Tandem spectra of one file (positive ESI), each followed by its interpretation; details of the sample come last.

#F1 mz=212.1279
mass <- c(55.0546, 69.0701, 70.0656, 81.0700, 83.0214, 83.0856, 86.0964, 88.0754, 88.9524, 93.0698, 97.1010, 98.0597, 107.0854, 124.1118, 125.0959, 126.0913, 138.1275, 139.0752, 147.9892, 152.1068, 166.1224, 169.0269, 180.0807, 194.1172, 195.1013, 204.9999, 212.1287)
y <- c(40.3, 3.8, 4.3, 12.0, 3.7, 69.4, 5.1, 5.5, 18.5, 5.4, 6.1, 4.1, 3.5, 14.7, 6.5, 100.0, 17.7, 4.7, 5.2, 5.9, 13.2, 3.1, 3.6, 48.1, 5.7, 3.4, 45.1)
assignment <- c("C4H7+", NA, "C4H8N+", "C6H9+", NA, "C6H11+", "C5H12N+", "C4H10NO+", NA, "C7H9+", "C7H13+", "C5H8NO+", NA, "C8H14N+", "C8H13O+", "C7H12NO+", "C9H16N+", "C8H11O2+", NA, "C9H14NO+", "C10H16NO+", NA, NA, "C11H16NO2+", "C11H15O3+", NA, "precursor")
C11H18NO3+; most likely C11H17NO3 as [M+H]+. No structure assigned. (p = 0.84). Retention 198 s.

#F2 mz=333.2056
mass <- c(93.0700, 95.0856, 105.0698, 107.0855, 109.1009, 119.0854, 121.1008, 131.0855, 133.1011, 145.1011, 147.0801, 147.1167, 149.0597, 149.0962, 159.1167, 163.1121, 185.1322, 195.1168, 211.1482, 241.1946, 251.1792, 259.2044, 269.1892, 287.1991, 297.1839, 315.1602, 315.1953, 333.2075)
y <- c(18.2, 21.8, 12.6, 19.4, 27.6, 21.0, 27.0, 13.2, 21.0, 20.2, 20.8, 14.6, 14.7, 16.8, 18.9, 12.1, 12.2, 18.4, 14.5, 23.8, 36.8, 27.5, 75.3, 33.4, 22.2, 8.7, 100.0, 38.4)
assignment <- c("C7H9+", "C7H11+", "C8H9+", "C8H11+", "C8H13+", "C9H11+", "C9H13+", "C10H11+", "C10H13+", "C11H13+", "C10H11O+", "C11H15+", "C9H9O2+", "C10H13O+", "C12H15+", "C11H15O+", "C14H17+", NA, NA, NA, NA, "C18H27O+", "C19H25O+", "C19H27O2+", "C20H25O2+", NA, "C20H27O3+", "precursor")
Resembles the [M+H-H2O]+ spectrum of 12,15-dihydroxy-7-methyl-8-oxabicyclo[11.3.0]hexadeca-2,10-dien-9-one (CC1CCCC=CC2CC(O)CC2C(O)C=CC(=O)O1, m/z 263.1642); the precursor differs by +C4H6O. That gives C20H29O4+. Treat the relationship as a lead only. Retention 228 s.

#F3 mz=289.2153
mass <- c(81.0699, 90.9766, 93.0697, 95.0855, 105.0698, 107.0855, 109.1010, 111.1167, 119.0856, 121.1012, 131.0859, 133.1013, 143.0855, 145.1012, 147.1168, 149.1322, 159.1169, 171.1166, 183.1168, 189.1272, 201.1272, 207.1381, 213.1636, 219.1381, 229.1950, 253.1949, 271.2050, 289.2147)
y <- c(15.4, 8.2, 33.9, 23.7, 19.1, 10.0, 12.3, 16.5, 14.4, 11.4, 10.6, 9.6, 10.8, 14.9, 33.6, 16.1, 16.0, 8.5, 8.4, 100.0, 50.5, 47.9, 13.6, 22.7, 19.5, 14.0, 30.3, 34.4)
assignment <- c("C6H9+", NA, "C7H9+", "C7H11+", "C8H9+", "C8H11+", "C8H13+", "C8H15+", "C9H11+", "C9H13+", "C10H11+", "C10H13+", "C11H11+", "C11H13+", "C11H15+", "C11H17+", "C12H15+", "C13H15+", NA, "C13H17O+", "C14H17O+", "C13H19O2+", "C16H21+", "C14H19O2+", "C17H25+", "C19H25+", "C19H27O+", "precursor")
Composition C19H29O2+; not identified further. (p = 1.00). Retention 234 s.

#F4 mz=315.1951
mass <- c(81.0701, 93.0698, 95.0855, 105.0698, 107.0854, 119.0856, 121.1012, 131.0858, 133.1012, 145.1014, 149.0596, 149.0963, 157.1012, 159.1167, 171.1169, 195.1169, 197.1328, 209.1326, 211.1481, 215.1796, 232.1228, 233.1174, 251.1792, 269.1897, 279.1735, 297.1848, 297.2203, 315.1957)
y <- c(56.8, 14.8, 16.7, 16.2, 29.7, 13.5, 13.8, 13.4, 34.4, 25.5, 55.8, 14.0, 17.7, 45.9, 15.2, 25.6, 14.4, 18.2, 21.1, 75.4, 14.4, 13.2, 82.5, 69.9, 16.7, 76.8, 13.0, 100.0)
assignment <- c("C6H9+", "C7H9+", "C7H11+", "C8H9+", "C8H11+", "C9H11+", "C9H13+", "C10H11+", "C10H13+", "C11H13+", NA, NA, "C12H13+", "C12H15+", "C13H15+", "C15H15+", "C15H17+", "C16H17+", "C16H19+", "C16H23+", NA, NA, "C19H23+", "C19H25O+", "C20H23O+", "C20H25O2+", NA, "precursor")
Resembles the [M+H-H2O]+ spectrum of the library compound (CC1(C(=O)O)CCCC2(C)C1CCC13CC(CCC21)C1(CO)OC31, m/z 317.2111); the precursor differs by -H2. That gives C20H27O3+. The link is tentative. Retention 222 s.

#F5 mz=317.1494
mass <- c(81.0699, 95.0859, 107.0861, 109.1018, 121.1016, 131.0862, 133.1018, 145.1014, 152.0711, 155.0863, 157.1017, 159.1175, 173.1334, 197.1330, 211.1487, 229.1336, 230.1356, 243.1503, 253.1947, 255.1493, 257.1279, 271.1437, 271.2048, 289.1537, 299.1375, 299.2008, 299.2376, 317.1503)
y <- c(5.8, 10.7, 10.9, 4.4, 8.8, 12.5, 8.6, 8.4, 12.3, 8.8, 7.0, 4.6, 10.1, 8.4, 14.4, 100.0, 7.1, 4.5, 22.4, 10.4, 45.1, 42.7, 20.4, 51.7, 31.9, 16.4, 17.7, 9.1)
assignment <- c("C6H9+", "C7H11+", "C8H11+", "C8H13+", "C9H13+", "C10H11+", "C10H13+", "C11H13+", "C8H10NO2+", "C12H11+", "C12H13+", "C12H15+", "C13H17+", "C15H17+", "C16H19+", "C14H17N2O+", NA, "C15H19N2O+", NA, "C16H19N2O+", "C15H17N2O2+", "C16H19N2O2+", NA, "C16H21N2O3+", "C17H19N2O3+", NA, NA, "precursor")
Composition C17H21N2O4+; not identified further. (p = 0.99). Retention 226 s.

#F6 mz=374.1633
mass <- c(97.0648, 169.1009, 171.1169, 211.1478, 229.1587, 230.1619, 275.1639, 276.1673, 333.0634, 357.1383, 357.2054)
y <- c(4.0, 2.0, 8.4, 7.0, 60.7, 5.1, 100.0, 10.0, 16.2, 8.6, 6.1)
assignment <- c(NA, NA, "C13H15+", "C16H19+", "C16H21O+", NA, "C17H23O3+", NA, NA, "C17H25O6S+", NA)
C17H28NO6S+; most likely C17H24O6S as [M+NH4]+. No structure assigned. (p = 0.90). Retention 216 s.

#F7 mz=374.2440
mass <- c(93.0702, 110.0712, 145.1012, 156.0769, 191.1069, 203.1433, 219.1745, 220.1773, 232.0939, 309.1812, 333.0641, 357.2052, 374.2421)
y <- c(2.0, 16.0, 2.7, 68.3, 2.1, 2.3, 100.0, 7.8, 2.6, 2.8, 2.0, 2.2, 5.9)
assignment <- c(NA, "C5H8N3+", NA, "C6H10N3O2+", NA, NA, "C15H23O+", NA, NA, NA, NA, NA, "precursor")
C21H32N3O3+; most likely C21H31N3O3 as [M+H]+. No structure assigned. (p = 0.97). Retention 225 s.
Ranked candidates for C21H31N3O3 [M+H]+: CC(C)(C)c1cc(CNC(Cc2cnc[nH]2)C(=O)O)cc(C(C)(C)C)c1O (in silico) (0.20); none of these (0.80)

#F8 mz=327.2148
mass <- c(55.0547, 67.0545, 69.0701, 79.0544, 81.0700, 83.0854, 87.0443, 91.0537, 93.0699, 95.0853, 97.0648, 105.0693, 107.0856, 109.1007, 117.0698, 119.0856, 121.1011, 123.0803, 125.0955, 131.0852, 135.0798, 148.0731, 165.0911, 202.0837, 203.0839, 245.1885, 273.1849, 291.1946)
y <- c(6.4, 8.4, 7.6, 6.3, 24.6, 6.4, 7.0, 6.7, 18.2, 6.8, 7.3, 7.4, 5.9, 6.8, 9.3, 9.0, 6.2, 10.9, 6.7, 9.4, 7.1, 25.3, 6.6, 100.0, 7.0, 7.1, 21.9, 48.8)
assignment <- c("C4H7+", "C5H7+", "C5H9+", "C6H7+", "C6H9+", "C6H11+", "C4H7O2+", "C7H7+", "C7H9+", "C7H11+", "C6H9O+", "C8H9+", "C8H11+", "C8H13+", "C9H9+", "C9H11+", "C9H13+", "C8H11O+", "C8H13O+", "C10H11+", "C9H11O+", NA, "C10H13O2+", NA, NA, NA, "C18H25O2+", "C18H27O3+")
Composition C18H31O5+; not identified further. (p = 0.92). Retention 220 s.

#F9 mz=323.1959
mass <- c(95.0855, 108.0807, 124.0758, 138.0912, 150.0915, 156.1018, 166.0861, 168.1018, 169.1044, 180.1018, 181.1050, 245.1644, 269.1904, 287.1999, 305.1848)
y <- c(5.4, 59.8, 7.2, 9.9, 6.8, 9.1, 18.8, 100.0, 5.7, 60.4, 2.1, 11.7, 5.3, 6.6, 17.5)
assignment <- c("C7H11+", "C7H10N+", "C7H10NO+", "C8H12NO+", "C9H12NO+", "C8H14NO2+", "C9H12NO2+", "C9H14NO2+", NA, "C10H14NO2+", NA, "C15H21N2O+", NA, NA, "C17H25N2O3+")
Best ion formula, uncertain: C17H27N2O4+. (p = 0.64). Retention 203 s.

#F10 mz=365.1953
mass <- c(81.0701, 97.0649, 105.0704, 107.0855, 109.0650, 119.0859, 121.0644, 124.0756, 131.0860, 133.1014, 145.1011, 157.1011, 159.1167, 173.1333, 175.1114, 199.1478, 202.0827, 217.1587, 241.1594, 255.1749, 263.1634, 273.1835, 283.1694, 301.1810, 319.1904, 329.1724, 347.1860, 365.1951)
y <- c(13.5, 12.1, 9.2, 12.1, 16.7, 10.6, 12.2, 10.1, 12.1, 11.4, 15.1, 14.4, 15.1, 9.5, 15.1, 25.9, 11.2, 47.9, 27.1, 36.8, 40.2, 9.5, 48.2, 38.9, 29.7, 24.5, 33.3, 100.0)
assignment <- c("C6H9+", "C6H9O+", "C8H9+", "C8H11+", "C7H9O+", "C9H11+", "C8H9O+", NA, "C10H11+", "C10H13+", "C11H13+", "C12H13+", "C12H15+", "C13H17+", "C12H15O+", "C15H19+", NA, "C15H21O+", "C17H21O+", "C18H23O+", "C16H23O3+", NA, "C19H23O2+", "C19H25O3+", "C19H27O4+", NA, "C20H27O5+", "precursor")
C20H29O6+; most likely C20H28O6 as [M+H]+. No structure assigned. (p = 0.82). Retention 195 s.

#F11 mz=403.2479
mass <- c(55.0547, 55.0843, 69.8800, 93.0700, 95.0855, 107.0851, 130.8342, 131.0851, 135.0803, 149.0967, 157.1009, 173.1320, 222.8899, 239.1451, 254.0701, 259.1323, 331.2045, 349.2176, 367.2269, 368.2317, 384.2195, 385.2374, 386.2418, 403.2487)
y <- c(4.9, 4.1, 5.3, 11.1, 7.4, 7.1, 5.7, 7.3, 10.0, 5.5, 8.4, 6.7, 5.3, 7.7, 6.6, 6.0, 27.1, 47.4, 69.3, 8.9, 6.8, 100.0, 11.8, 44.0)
assignment <- c("C4H7+", NA, NA, "C7H9+", "C7H11+", "C8H11+", NA, "C10H11+", "C9H11O+", "C10H13O+", "C12H13+", "C13H17+", NA, NA, NA, "C16H19O3+", "C24H27O+", "C24H29O2+", "C24H31O3+", NA, NA, "C24H33O4+", NA, "precursor")
Composition C24H35O5+; not identified further. Class: Steroids and steroid derivatives. (p = 1.00). Retention 220 s.

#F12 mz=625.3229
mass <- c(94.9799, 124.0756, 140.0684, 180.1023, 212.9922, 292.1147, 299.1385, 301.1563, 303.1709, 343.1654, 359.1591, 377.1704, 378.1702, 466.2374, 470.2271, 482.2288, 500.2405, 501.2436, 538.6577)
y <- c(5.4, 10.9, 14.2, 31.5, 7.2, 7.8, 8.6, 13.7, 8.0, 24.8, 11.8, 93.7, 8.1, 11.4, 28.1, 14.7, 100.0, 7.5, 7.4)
assignment <- c(NA, "C7H10NO+", "C5H8N4O+•", "C10H14NO2+", NA, "C10H18N3O7+", "C17H19N2O3+", "C20H19N3+•", "C17H23N2O3+", "C19H23N2O4+", "C19H23N2O5+", "C19H25N2O6+", "C23H24NO4+", "C31H32NO3+", "C25H32N3O6+", "C26H32N3O6+", NA, NA, NA)
C33H45N4O8+; most likely C33H44N4O8 as [M+H]+. No structure assigned. Class: Tetrapyrroles and derivatives. (p = 0.96). Retention 225 s.

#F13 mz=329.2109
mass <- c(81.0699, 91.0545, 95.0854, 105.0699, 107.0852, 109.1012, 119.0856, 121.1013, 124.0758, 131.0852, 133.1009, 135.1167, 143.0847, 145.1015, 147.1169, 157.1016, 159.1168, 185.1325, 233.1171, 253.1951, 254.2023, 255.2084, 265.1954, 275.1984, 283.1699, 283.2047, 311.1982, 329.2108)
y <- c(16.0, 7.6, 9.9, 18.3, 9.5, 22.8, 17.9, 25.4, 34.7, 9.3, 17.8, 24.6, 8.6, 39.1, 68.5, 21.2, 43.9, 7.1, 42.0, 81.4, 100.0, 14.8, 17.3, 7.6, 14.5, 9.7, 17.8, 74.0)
assignment <- c("C6H9+", "C7H7+", "C7H11+", "C8H9+", "C8H11+", "C8H13+", "C9H11+", "C9H13+", NA, "C10H11+", "C10H13+", "C10H15+", "C11H11+", "C11H13+", "C11H15+", "C12H13+", "C12H15+", "C14H17+", "C14H17O3+", "C19H25+", "C19H26+•", NA, "C20H25+", NA, "C19H23O2+", "C20H27O+", NA, "precursor")
Composition C21H29O3+; not identified further. (p = 1.00). Retention 214 s.

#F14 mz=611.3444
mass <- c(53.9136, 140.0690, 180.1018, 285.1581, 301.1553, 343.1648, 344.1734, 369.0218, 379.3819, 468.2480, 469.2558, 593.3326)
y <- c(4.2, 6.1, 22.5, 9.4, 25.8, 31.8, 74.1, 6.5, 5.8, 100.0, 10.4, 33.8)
assignment <- c(NA, NA, "C10H14NO2+", NA, "C17H21N2O3+", "C19H23N2O4+", "C19H24N2O4+•", NA, NA, "C26H34N3O5+", "C26H35N3O5+•", "C33H45N4O6+")
C33H47N4O7+; most likely C33H46N4O7 as [M+H]+. No structure assigned. (p = 0.93). Retention 223 s.

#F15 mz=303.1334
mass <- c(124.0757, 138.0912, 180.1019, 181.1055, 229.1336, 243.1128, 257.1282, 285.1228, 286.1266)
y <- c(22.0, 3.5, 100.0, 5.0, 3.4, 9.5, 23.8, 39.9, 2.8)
assignment <- c("C7H10NO+", NA, "C10H14NO2+", NA, NA, "C14H15N2O2+", "C15H17N2O2+", "C16H17N2O3+", NA)
Composition C16H19N2O4+; not identified further. (p = 0.99). Retention 217 s.

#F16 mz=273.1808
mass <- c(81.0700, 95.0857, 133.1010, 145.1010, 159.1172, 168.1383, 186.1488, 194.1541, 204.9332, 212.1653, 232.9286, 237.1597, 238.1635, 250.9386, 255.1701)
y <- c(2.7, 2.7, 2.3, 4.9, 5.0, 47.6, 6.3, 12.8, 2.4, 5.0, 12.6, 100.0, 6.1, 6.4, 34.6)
assignment <- c(NA, NA, NA, "C11H13+", "C12H15+", "C10H18NO+", "C10H20NO2+", "C12H20NO+", NA, "C12H22NO2+", NA, "C13H21N2O2+", NA, NA, "C13H23N2O3+")
Composition C13H25N2O4+; not identified further. Class: Fatty Acyls. (p = 0.97). Retention 209 s.

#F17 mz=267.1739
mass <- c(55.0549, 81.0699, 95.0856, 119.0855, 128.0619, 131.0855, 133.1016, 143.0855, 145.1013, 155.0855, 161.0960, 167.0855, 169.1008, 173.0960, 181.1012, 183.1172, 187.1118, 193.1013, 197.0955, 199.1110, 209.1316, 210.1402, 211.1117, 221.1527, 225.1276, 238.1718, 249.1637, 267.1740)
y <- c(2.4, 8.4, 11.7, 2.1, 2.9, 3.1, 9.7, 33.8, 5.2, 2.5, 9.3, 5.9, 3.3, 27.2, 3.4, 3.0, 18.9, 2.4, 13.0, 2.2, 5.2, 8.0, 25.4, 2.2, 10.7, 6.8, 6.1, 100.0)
assignment <- c("C4H7+", "C6H9+", "C7H11+", "C9H11+", NA, "C10H11+", "C10H13+", "C11H11+", "C11H13+", "C12H11+", "C11H13O+", "C13H11+", "C13H13+", "C12H13O+", "C14H13+", "C14H15+", "C13H15O+", "C15H13+", "C14H13O+", "C14H15O+", "C16H17+", "C16H18+•", "C15H15O+", NA, "C16H17O+", "C18H22+•", "C19H21+", "precursor")
Composition C19H23O+; not identified further. (p = 0.99). Retention 199 s.

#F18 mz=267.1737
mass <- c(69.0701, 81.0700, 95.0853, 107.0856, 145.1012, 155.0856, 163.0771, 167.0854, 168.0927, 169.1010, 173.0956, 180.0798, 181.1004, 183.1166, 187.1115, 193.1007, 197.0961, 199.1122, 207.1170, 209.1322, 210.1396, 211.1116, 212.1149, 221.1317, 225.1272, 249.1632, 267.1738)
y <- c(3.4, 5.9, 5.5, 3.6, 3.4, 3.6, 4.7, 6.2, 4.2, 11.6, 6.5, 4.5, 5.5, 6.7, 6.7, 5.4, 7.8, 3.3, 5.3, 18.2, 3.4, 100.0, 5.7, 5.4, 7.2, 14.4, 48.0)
assignment <- c(NA, "C6H9+", "C7H11+", NA, NA, NA, NA, "C13H11+", NA, "C13H13+", "C12H13O+", NA, "C14H13+", "C14H15+", "C13H15O+", "C15H13+", "C14H13O+", NA, "C16H15+", "C16H17+", NA, "C15H15O+", NA, "C17H17+", "C16H17O+", "C19H21+", "precursor")
Composition C19H23O+; not identified further. (p = 0.99). Retention 230 s.

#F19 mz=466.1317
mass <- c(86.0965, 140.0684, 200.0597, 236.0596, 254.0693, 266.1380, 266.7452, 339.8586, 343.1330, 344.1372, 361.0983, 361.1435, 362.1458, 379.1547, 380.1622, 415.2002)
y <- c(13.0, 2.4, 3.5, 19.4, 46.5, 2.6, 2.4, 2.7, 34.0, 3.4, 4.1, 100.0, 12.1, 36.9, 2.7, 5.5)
No confident match or formula. Retention 199 s.

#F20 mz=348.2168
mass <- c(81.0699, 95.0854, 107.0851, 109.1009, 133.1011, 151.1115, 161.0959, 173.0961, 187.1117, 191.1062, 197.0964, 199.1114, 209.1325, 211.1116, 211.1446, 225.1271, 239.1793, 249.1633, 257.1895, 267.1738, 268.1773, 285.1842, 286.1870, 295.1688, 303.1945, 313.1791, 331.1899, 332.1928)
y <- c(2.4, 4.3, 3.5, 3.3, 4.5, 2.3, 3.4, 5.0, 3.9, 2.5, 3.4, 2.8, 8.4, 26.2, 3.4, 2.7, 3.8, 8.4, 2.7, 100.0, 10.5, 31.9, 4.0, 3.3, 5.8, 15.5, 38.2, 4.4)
assignment <- c(NA, "C7H11+", NA, NA, "C10H13+", NA, NA, "C12H13O+", NA, NA, NA, NA, NA, NA, NA, NA, NA, "C19H21+", NA, "C19H23O+", NA, "C19H25O2+", NA, NA, "C19H27O3+", "C20H25O3+", "C20H27O4+", NA)
C20H30NO4+; most likely C20H26O4 as [M+NH4]+. No structure assigned. (p = 0.97). Retention 231 s.
Ranked candidates for C20H26O4 [M+NH4]+: C=C(CO)c1ccc2c(c1)C(O)CC1C(C)(C(=O)O)CCCC21C (0.07); 15-Hydroxy-7-oxodehydroabietic acid, CC(C)(O)c1ccc2c(c1)C(=O)CC1C(C)(C(=O)O)CCCC21C (0.03); none of these (0.90)

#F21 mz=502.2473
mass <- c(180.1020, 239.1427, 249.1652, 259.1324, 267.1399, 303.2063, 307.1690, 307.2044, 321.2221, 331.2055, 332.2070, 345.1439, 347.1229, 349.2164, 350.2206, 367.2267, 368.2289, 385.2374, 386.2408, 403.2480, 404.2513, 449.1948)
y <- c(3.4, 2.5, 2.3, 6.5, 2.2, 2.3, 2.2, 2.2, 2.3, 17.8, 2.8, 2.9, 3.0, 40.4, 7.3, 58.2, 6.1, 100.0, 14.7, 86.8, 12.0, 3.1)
No confident match or formula. Retention 220 s.

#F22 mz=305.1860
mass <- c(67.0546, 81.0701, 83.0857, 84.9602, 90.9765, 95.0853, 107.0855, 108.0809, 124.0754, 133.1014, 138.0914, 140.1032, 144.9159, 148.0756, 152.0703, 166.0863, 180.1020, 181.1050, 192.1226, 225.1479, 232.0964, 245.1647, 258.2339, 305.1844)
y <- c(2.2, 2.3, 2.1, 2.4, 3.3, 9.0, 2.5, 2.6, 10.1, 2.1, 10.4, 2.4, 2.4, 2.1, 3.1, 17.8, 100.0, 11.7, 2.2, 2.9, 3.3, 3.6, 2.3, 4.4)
assignment <- c(NA, NA, NA, NA, NA, "C7H11+", NA, NA, "C7H10NO+", NA, "C8H12NO+", NA, NA, NA, NA, "C9H12NO2+", "C10H14NO2+", NA, NA, NA, NA, NA, NA, "precursor")
Composition C17H25N2O3+; not identified further. (p = 0.98). Retention 209 s.

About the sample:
Organism or sample type: Mus musculus
MS platform: Q Exactive
Preparation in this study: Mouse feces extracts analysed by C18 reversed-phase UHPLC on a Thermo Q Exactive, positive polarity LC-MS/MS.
Sample metadata: medium: high-fat diet; genotype: Fpr1 knockout; material: feces
Dataset: SEED - Fpr1
Keywords: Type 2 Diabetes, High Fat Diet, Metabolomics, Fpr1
